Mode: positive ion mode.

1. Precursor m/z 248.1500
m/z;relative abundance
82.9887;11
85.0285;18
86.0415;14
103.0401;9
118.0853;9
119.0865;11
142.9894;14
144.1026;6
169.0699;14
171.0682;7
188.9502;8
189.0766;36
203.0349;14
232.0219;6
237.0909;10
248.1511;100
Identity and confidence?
CAR 4:0;O, C11H21NO5, [M+H]+; acylcarnitine by its class-specific fragments. Only the carbons, unsaturation and extra oxygens of the chain are known. It comes off at 0.5 min.
Peak assignments: 248.1511 = precursor | 189.0766 = C8H13O5+ | 144.1026 = C7H14NO2+ | 119.0865 = C9H11+ | 103.0401 = C4H7O3+ | 85.0285 = C4H5O2+

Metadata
Species: Mus musculus
MS platform: Bruker impact HD (Q-TOF)
Time: embryonic day 17.5
Material: colon
Project: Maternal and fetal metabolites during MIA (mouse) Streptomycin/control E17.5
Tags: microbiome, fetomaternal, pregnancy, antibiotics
